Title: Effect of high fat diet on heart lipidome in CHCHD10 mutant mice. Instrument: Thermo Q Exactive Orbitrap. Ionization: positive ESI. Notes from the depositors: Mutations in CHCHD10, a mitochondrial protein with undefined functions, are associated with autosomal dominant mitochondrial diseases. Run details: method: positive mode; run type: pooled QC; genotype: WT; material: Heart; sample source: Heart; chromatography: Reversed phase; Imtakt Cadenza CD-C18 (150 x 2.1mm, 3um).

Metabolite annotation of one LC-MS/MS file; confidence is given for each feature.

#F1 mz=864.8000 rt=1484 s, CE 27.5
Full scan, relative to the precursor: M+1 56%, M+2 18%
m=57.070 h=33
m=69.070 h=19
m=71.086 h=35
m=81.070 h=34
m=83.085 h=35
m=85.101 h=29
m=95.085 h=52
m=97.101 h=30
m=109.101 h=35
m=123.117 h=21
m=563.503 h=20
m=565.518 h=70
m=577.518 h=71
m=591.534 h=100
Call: Lipid: TG 51:1 (C54H102O6, [M+NH4]+).
Peaks: 57.070 C4H9+ | 69.070 C5H9+ | 71.086 C5H11+ | 81.070 C6H9+ | 83.085 C6H11+ | 85.101 C6H13+ | 95.085 C7H11+ | 97.101 C7H13+ | 109.101 C8H13+ | 123.117 C9H15+ | 563.503 C36H67O4+ | 565.518 C36H69O4+ | 577.518 C37H69O4+ | 591.534 C38H71O4+

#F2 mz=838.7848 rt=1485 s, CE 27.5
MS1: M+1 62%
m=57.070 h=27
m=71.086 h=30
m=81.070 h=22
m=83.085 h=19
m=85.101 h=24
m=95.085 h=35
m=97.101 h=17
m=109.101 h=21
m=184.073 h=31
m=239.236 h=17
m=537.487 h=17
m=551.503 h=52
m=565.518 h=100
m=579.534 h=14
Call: Level 3: TG 49:0 | C52H100O6 | [M+NH4]+.
Peaks: 57.070 C4H9+ | 71.086 C5H11+ | 81.070 C6H9+ | 83.085 C6H11+ | 85.101 C6H13+ | 95.085 C7H11+ | 97.101 C7H13+ | 109.101 C8H13+ | 239.236 C16H31O+ | 537.487 C34H65O4+ | 551.503 C35H67O4+ | 565.518 C36H69O4+ | 579.534 C37H71O4+

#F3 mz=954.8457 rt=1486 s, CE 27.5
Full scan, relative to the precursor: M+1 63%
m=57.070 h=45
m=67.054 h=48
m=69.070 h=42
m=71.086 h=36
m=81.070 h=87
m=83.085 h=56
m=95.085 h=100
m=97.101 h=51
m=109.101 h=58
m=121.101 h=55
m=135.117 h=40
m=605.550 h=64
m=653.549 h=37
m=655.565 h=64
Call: Lipid: TG 58:5 (C61H108O6, [M+NH4]+).
Peaks: 57.070 C4H9+ | 67.054 C5H7+ | 69.070 C5H9+ | 71.086 C5H11+ | 81.070 C6H9+ | 83.085 C6H11+ | 95.085 C7H11+ | 97.101 C7H13+ | 109.101 C8H13+ | 121.101 C9H13+ | 135.117 C10H15+ | 605.550 C39H73O4+ | 653.549 C43H73O4+ | 655.565 C43H75O4+

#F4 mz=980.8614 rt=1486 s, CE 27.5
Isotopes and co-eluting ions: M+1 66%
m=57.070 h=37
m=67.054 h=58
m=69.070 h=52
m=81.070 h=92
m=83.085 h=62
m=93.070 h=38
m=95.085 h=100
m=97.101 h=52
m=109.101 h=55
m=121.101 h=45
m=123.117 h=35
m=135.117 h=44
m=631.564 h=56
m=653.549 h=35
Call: triacylglycerol; TG 60:6; C63H110O6; [M+NH4]+.
Peaks: 57.070 C4H9+ | 67.054 C5H7+ | 69.070 C5H9+ | 81.070 C6H9+ | 83.085 C6H11+ | 93.070 C7H9+ | 95.085 C7H11+ | 97.101 C7H13+ | 109.101 C8H13+ | 121.101 C9H13+ | 123.117 C9H15+ | 135.117 C10H15+ | 631.564 C41H75O4+ | 653.549 C43H73O4+

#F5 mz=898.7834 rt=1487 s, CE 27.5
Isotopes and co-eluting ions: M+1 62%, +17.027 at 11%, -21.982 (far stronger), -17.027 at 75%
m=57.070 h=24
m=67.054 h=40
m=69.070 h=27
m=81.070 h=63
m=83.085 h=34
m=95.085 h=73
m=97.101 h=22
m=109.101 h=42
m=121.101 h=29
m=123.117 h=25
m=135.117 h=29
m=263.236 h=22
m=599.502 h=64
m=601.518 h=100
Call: Likely formula C57H100O6 ([M+NH4]+, ion C57H104NO6+). Likely class: Glycerolipids.
Peaks: 57.070 C4H9+ | 67.054 C5H7+ | 69.070 C5H9+ | 81.070 C6H9+ | 83.085 C6H11+ | 95.085 C7H11+ | 97.101 C7H13+ | 109.101 C8H13+ | 121.101 C9H13+ | 123.117 C9H15+ | 135.117 C10H15+ | 263.236 C18H31O+ | 599.502 C39H67O4+ | 601.518 C39H69O4+

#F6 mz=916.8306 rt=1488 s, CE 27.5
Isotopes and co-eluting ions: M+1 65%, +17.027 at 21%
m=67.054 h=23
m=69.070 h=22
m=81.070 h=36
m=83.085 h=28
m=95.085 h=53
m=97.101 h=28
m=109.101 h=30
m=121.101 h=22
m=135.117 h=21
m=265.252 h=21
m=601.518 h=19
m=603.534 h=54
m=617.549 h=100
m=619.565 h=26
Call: Level 3: TG 55:3 | C58H106O6 | [M+NH4]+.
Peaks: 67.054 C5H7+ | 69.070 C5H9+ | 81.070 C6H9+ | 83.085 C6H11+ | 95.085 C7H11+ | 97.101 C7H13+ | 109.101 C8H13+ | 121.101 C9H13+ | 135.117 C10H15+ | 265.252 C18H33O+ | 601.518 C39H69O4+ | 603.534 C39H71O4+ | 617.549 C40H73O4+ | 619.565 C40H75O4+

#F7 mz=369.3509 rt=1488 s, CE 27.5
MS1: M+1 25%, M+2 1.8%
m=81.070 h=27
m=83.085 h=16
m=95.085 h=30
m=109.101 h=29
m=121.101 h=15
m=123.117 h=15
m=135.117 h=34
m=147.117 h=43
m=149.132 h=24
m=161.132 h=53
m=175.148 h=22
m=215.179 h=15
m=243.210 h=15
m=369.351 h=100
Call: Ion formula C27H45+; adduct and structure open. Likely class: Steroids and steroid derivatives. May be an in-source fragment.
Peaks: 81.070 C6H9+ | 83.085 C6H11+ | 95.085 C7H11+ | 109.101 C8H13+ | 121.101 C9H13+ | 123.117 C9H15+ | 135.117 C10H15+ | 147.117 C11H15+ | 149.132 C11H17+ | 161.132 C12H17+ | 175.148 C13H19+ | 215.179 C16H23+ | 243.210 C18H27+ | 369.351 C27H45+ precursor

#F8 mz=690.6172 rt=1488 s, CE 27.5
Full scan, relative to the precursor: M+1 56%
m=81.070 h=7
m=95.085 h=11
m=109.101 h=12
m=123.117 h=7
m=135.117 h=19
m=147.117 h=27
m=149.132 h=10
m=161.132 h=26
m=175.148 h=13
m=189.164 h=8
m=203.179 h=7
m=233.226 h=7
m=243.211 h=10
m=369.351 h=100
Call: CE 20:4, C47H76O2, [M+NH4]+; cholesteryl ester by its class-specific fragments.
Peaks: 81.070 C6H9+ | 95.085 C7H11+ | 109.101 C8H13+ | 123.117 C9H15+ | 135.117 C10H15+ | 147.117 C11H15+ | 149.132 C11H17+ | 161.132 C12H17+ | 175.148 C13H19+ | 189.164 C14H21+ | 203.179 C15H23+ | 233.226 C17H29+ | 243.211 C18H27+ | 369.351 C27H45+

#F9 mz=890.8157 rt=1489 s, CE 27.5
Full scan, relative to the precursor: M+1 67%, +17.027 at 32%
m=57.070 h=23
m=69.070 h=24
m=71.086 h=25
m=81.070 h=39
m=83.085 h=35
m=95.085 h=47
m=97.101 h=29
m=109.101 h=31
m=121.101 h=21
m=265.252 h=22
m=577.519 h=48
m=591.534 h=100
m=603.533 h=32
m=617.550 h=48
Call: triacylglycerol; TG 53:2; C56H104O6; [M+NH4]+.
Peaks: 57.070 C4H9+ | 69.070 C5H9+ | 71.086 C5H11+ | 81.070 C6H9+ | 83.085 C6H11+ | 95.085 C7H11+ | 97.101 C7H13+ | 109.101 C8H13+ | 121.101 C9H13+ | 265.252 C18H33O+ | 577.519 C37H69O4+ | 591.534 C38H71O4+ | 603.533 C39H71O4+ | 617.550 C40H73O4+

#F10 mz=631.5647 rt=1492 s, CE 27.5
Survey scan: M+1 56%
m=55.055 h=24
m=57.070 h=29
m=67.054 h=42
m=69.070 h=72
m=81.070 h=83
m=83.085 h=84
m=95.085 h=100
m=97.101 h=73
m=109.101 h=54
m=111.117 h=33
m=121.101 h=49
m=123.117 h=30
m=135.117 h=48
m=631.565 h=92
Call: Ion formula C41H75O4+; adduct and structure open. Likely class: Glycerolipids.
Peaks: 55.055 C4H7+ | 57.070 C4H9+ | 67.054 C5H7+ | 69.070 C5H9+ | 81.070 C6H9+ | 83.085 C6H11+ | 95.085 C7H11+ | 97.101 C7H13+ | 109.101 C8H13+ | 111.117 C8H15+ | 121.101 C9H13+ | 123.117 C9H15+ | 135.117 C10H15+ | 631.565 C41H75O4+ precursor

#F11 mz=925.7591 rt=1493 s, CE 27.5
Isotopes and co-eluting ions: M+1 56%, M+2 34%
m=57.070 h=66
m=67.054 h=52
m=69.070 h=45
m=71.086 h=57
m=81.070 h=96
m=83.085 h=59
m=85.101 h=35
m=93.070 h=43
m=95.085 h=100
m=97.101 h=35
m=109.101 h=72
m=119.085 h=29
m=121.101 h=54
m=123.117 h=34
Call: Ion formula probably C57H106KO6+.
Peaks: 57.070 C4H9+ | 67.054 C5H7+ | 69.070 C5H9+ | 71.086 C5H11+ | 81.070 C6H9+ | 83.085 C6H11+ | 85.101 C6H13+ | 93.070 C7H9+ | 95.085 C7H11+ | 97.101 C7H13+ | 109.101 C8H13+ | 119.085 C9H11+ | 121.101 C9H13+ | 123.117 C9H15+

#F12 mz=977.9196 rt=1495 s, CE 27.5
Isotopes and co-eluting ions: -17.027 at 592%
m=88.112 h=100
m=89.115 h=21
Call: Ion formula C61H121N2O6+; adduct and structure open. Another ion of the same compound would help confirm this.
Peaks: 88.112 C5H14N+

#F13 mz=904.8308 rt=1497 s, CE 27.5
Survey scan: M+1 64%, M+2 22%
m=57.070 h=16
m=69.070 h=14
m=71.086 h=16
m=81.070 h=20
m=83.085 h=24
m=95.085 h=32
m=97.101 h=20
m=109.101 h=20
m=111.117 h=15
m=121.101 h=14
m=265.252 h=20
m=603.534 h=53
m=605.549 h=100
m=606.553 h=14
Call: [M+NH4]+ of TG 54:2, C57H106O6 (rule-based lipid annotation).
Peaks: 57.070 C4H9+ | 69.070 C5H9+ | 71.086 C5H11+ | 81.070 C6H9+ | 83.085 C6H11+ | 95.085 C7H11+ | 97.101 C7H13+ | 109.101 C8H13+ | 111.117 C8H15+ | 121.101 C9H13+ | 265.252 C18H33O+ | 603.534 C39H71O4+ | 605.549 C39H73O4+

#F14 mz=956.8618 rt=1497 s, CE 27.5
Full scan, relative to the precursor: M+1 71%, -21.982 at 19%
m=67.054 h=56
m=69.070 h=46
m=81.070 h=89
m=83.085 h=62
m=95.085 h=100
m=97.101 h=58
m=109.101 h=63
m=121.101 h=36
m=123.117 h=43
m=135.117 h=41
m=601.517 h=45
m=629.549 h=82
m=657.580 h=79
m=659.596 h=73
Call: triacylglycerol; TG 58:4; C61H110O6; [M+NH4]+.
Peaks: 67.054 C5H7+ | 69.070 C5H9+ | 81.070 C6H9+ | 83.085 C6H11+ | 95.085 C7H11+ | 97.101 C7H13+ | 109.101 C8H13+ | 121.101 C9H13+ | 123.117 C9H15+ | 135.117 C10H15+ | 601.517 C39H69O4+ | 629.549 C41H73O4+ | 657.580 C43H77O4+ | 659.596 C43H79O4+

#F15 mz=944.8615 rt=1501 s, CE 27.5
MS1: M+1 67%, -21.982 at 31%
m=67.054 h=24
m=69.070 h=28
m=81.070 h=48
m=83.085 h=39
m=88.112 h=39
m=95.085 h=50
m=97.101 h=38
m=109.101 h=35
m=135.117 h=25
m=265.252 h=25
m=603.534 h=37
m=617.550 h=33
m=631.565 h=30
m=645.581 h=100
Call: Ion formula C60H114NO6+; adduct and structure open. Likely class: Glycerolipids.
Peaks: 67.054 C5H7+ | 69.070 C5H9+ | 81.070 C6H9+ | 83.085 C6H11+ | 95.085 C7H11+ | 97.101 C7H13+ | 109.101 C8H13+ | 135.117 C10H15+ | 265.252 C18H33O+ | 603.534 C39H71O4+ | 617.550 C40H73O4+ | 631.565 C41H75O4+ | 645.581 C42H77O4+

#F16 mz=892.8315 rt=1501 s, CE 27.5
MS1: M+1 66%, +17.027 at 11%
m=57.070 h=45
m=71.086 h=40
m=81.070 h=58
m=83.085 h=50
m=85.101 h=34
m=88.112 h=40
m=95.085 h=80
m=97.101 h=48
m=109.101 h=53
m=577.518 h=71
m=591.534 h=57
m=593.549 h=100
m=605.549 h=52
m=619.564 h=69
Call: Ion formula C56H110NO6+; adduct and structure open. Likely class: Glycerolipids.
Peaks: 57.070 C4H9+ | 71.086 C5H11+ | 81.070 C6H9+ | 83.085 C6H11+ | 85.101 C6H13+ | 95.085 C7H11+ | 97.101 C7H13+ | 109.101 C8H13+ | 577.518 C37H69O4+ | 591.534 C38H71O4+ | 593.549 C38H73O4+ | 605.549 C39H73O4+ | 619.564 C40H75O4+

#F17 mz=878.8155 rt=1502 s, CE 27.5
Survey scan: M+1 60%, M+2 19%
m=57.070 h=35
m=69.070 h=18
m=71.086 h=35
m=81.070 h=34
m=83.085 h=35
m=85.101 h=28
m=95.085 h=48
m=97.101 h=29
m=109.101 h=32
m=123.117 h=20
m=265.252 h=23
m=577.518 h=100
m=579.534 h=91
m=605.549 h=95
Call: Level 3: TG 52:1 | C55H104O6 | [M+NH4]+.
Peaks: 57.070 C4H9+ | 69.070 C5H9+ | 71.086 C5H11+ | 81.070 C6H9+ | 83.085 C6H11+ | 85.101 C6H13+ | 95.085 C7H11+ | 97.101 C7H13+ | 109.101 C8H13+ | 123.117 C9H15+ | 265.252 C18H33O+ | 577.518 C37H69O4+ | 579.534 C37H71O4+ | 605.549 C39H73O4+

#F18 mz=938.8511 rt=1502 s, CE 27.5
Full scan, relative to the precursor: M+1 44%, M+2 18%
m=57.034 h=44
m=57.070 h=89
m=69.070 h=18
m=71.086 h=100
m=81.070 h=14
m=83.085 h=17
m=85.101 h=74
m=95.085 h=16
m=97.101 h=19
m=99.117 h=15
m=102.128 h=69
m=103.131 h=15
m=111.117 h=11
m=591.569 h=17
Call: Ion formula C61H112NO5+; adduct and structure open. Another ion of the same compound would help confirm this.
Peaks: 57.034 C3H5O+ | 57.070 C4H9+ | 69.070 C5H9+ | 71.086 C5H11+ | 81.070 C6H9+ | 83.085 C6H11+ | 85.101 C6H13+ | 95.085 C7H11+ | 97.101 C7H13+ | 99.117 C7H15+ | 102.128 C6H16N+ | 111.117 C8H15+ | 591.569 C39H75O3+

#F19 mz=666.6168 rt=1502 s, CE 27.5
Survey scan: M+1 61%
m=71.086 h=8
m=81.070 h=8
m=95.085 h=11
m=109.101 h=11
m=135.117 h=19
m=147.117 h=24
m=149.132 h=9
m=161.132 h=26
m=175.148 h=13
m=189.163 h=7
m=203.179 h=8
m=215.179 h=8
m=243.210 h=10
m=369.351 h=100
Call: [M+NH4]+ of CE 18:2, C45H76O2 (rule-based lipid annotation).
Peaks: 71.086 C5H11+ | 81.070 C6H9+ | 95.085 C7H11+ | 109.101 C8H13+ | 135.117 C10H15+ | 147.117 C11H15+ | 149.132 C11H17+ | 161.132 C12H17+ | 175.148 C13H19+ | 189.163 C14H21+ | 203.179 C15H23+ | 215.179 C16H23+ | 243.210 C18H27+ | 369.351 C27H45+

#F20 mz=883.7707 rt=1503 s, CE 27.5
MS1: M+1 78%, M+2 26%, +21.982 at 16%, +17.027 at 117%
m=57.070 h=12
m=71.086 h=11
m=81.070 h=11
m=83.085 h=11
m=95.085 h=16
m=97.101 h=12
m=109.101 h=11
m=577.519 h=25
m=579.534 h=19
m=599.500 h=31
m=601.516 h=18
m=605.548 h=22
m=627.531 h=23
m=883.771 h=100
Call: Likely formula C55H104O6 ([M+Na]+, ion C55H104NaO6+). Likely class: Glycerolipids.
Peaks: 57.070 C4H9+ | 71.086 C5H11+ | 81.070 C6H9+ | 83.085 C6H11+ | 95.085 C7H11+ | 97.101 C7H13+ | 109.101 C8H13+ | 577.519 C37H69O4+ | 599.500 C37H68NaO4+ | 627.531 C39H72NaO4+ | 883.771 C55H104NaO6+ precursor

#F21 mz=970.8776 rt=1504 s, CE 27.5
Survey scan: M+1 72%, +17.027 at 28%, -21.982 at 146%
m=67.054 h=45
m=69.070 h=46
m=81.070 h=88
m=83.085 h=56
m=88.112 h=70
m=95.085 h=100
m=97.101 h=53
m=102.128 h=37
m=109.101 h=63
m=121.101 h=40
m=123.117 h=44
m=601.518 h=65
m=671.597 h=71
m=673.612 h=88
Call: Ion formula C62H116NO6+; adduct and structure open. Likely class: Glycerolipids.
Peaks: 67.054 C5H7+ | 69.070 C5H9+ | 81.070 C6H9+ | 83.085 C6H11+ | 95.085 C7H11+ | 97.101 C7H13+ | 109.101 C8H13+ | 121.101 C9H13+ | 123.117 C9H15+ | 601.518 C39H69O4+ | 671.597 C44H79O4+ | 673.612 C44H81O4+

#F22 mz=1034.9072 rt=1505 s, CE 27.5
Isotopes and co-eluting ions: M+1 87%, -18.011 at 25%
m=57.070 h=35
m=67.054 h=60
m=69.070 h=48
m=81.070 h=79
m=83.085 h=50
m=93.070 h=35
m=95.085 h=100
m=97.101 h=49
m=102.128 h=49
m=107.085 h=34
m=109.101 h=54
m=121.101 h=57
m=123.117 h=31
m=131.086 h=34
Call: Ion formula C67H120NO6+; adduct and structure open. Likely class: Glycerolipids.
Peaks: 57.070 C4H9+ | 67.054 C5H7+ | 69.070 C5H9+ | 81.070 C6H9+ | 83.085 C6H11+ | 93.070 C7H9+ | 95.085 C7H11+ | 97.101 C7H13+ | 107.085 C8H11+ | 109.101 C8H13+ | 121.101 C9H13+ | 123.117 C9H15+ | 131.086 C10H11+

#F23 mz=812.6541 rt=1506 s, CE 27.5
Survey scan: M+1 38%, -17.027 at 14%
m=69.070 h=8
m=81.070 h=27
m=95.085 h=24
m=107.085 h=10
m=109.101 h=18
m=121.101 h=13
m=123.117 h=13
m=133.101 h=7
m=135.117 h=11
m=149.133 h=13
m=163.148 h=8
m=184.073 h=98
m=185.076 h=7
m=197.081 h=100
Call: The ion is best explained as C47H91NO7P+.
Peaks: 69.070 C5H9+ | 81.070 C6H9+ | 95.085 C7H11+ | 107.085 C8H11+ | 109.101 C8H13+ | 121.101 C9H13+ | 123.117 C9H15+ | 133.101 C10H13+ | 135.117 C10H15+ | 149.133 C11H17+ | 163.148 C12H19+ | 197.081 C10H13O4+

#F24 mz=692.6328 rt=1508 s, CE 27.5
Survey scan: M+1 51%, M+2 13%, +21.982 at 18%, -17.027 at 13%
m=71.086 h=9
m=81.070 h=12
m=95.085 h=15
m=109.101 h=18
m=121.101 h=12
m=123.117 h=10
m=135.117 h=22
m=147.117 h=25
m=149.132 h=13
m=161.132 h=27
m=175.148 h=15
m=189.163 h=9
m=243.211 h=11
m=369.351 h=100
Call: [M+NH4]+ of CE 20:3, C47H78O2 (rule-based lipid annotation).
Peaks: 71.086 C5H11+ | 81.070 C6H9+ | 95.085 C7H11+ | 109.101 C8H13+ | 121.101 C9H13+ | 123.117 C9H15+ | 135.117 C10H15+ | 147.117 C11H15+ | 149.132 C11H17+ | 161.132 C12H17+ | 175.148 C13H19+ | 189.163 C14H21+ | 243.211 C18H27+ | 369.351 C27H45+

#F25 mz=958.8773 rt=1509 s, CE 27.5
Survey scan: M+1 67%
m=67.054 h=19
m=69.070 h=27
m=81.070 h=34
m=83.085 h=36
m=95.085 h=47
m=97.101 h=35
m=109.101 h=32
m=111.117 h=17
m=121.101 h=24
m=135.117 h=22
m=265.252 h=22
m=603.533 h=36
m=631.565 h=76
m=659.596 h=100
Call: Level 3: TG 58:3 | C61H112O6 | [M+NH4]+.
Peaks: 67.054 C5H7+ | 69.070 C5H9+ | 81.070 C6H9+ | 83.085 C6H11+ | 95.085 C7H11+ | 97.101 C7H13+ | 109.101 C8H13+ | 111.117 C8H15+ | 121.101 C9H13+ | 135.117 C10H15+ | 265.252 C18H33O+ | 603.533 C39H71O4+ | 631.565 C41H75O4+ | 659.596 C43H79O4+

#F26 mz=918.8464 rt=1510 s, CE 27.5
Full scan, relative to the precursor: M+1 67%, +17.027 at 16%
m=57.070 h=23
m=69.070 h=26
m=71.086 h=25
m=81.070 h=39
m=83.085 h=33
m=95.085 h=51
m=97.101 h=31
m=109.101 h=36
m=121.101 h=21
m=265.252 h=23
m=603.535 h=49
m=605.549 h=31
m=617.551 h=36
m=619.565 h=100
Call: Ion formula C58H112NO6+; adduct and structure open. Likely class: Glycerolipids.
Peaks: 57.070 C4H9+ | 69.070 C5H9+ | 71.086 C5H11+ | 81.070 C6H9+ | 83.085 C6H11+ | 95.085 C7H11+ | 97.101 C7H13+ | 109.101 C8H13+ | 121.101 C9H13+ | 265.252 C18H33O+ | 603.535 C39H71O4+ | 605.549 C39H73O4+ | 617.551 C40H73O4+ | 619.565 C40H75O4+

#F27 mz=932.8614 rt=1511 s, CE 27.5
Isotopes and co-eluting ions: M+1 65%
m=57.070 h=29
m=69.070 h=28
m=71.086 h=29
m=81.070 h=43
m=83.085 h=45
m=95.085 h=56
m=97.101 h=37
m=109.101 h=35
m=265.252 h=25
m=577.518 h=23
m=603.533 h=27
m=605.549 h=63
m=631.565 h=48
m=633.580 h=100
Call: Level 3: TG 56:2 | C59H110O6 | [M+NH4]+.
Peaks: 57.070 C4H9+ | 69.070 C5H9+ | 71.086 C5H11+ | 81.070 C6H9+ | 83.085 C6H11+ | 95.085 C7H11+ | 97.101 C7H13+ | 109.101 C8H13+ | 265.252 C18H33O+ | 577.518 C37H69O4+ | 603.533 C39H71O4+ | 605.549 C39H73O4+ | 631.565 C41H75O4+ | 633.580 C41H77O4+

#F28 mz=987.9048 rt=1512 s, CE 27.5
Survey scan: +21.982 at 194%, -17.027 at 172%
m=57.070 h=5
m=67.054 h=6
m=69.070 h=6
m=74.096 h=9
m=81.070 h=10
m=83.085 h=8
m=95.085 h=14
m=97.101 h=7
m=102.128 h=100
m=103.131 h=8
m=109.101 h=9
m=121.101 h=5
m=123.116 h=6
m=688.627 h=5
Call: Ion formula C62H119N2O6+; adduct and structure open. Another ion of the same compound would help confirm this.
Peaks: 57.070 C4H9+ | 67.054 C5H7+ | 69.070 C5H9+ | 74.096 C4H12N+ | 81.070 C6H9+ | 83.085 C6H11+ | 95.085 C7H11+ | 97.101 C7H13+ | 102.128 C6H16N+ | 109.101 C8H13+ | 121.101 C9H13+ | 123.116 C9H15+

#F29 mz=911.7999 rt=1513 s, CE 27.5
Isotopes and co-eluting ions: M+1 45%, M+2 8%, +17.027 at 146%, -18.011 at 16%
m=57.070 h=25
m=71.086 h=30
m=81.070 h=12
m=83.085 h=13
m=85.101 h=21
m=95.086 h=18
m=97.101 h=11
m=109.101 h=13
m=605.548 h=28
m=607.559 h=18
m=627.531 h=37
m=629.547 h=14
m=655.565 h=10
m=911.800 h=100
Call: Ion formula probably C57H108NaO6+.
Peaks: 57.070 C4H9+ | 71.086 C5H11+ | 81.070 C6H9+ | 83.085 C6H11+ | 85.101 C6H13+ | 95.086 C7H11+ | 97.101 C7H13+ | 109.101 C8H13+ | 627.531 C39H72NaO4+ | 629.547 C39H74NaO4+ | 655.565 C41H76NaO4+ | 911.800 C57H108NaO6+ precursor

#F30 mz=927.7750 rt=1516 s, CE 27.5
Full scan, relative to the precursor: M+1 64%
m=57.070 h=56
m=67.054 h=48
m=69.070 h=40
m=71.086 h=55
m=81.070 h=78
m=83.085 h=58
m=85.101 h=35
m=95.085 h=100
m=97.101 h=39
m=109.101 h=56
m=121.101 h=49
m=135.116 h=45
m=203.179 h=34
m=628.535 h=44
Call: Ion formula probably C57H108KO6+.
Peaks: 57.070 C4H9+ | 67.054 C5H7+ | 69.070 C5H9+ | 71.086 C5H11+ | 81.070 C6H9+ | 83.085 C6H11+ | 85.101 C6H13+ | 95.085 C7H11+ | 97.101 C7H13+ | 109.101 C8H13+ | 121.101 C9H13+ | 135.116 C10H15+ | 203.179 C15H23+

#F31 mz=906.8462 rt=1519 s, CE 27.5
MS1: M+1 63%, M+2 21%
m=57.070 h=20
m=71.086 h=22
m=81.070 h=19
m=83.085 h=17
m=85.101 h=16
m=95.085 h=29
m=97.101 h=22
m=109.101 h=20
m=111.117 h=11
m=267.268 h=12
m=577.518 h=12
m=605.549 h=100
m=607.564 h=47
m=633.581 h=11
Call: [M+NH4]+ of TG 54:1, C57H108O6 (rule-based lipid annotation).
Peaks: 57.070 C4H9+ | 71.086 C5H11+ | 81.070 C6H9+ | 83.085 C6H11+ | 85.101 C6H13+ | 95.085 C7H11+ | 97.101 C7H13+ | 109.101 C8H13+ | 111.117 C8H15+ | 267.268 C18H35O+ | 577.518 C37H69O4+ | 605.549 C39H73O4+ | 607.564 C39H75O4+ | 633.581 C41H77O4+

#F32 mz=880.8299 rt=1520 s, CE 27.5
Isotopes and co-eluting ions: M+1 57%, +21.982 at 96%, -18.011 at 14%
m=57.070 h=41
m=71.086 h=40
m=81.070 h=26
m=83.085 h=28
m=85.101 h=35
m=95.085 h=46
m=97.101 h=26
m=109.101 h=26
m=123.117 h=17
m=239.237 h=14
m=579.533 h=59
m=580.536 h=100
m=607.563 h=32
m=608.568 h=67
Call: Level 3: TG 52:0 | C55H106O6 | [M+NH4]+.
Peaks: 57.070 C4H9+ | 71.086 C5H11+ | 81.070 C6H9+ | 83.085 C6H11+ | 85.101 C6H13+ | 95.085 C7H11+ | 97.101 C7H13+ | 109.101 C8H13+ | 123.117 C9H15+ | 239.237 C16H31O+ | 579.533 C37H71O4+ | 607.563 C39H75O4+

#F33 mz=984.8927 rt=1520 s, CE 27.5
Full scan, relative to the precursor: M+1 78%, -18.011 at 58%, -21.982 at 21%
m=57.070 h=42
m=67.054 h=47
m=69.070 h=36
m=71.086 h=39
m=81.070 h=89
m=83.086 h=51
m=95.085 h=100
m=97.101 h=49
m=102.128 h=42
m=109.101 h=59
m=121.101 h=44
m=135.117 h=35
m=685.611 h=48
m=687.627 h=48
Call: Ion formula C63H118NO6+; adduct and structure open. Likely class: Glycerolipids.
Peaks: 57.070 C4H9+ | 67.054 C5H7+ | 69.070 C5H9+ | 71.086 C5H11+ | 81.070 C6H9+ | 83.086 C6H11+ | 95.085 C7H11+ | 97.101 C7H13+ | 109.101 C8H13+ | 121.101 C9H13+ | 135.117 C10H15+ | 685.611 C45H81O4+ | 687.627 C45H83O4+
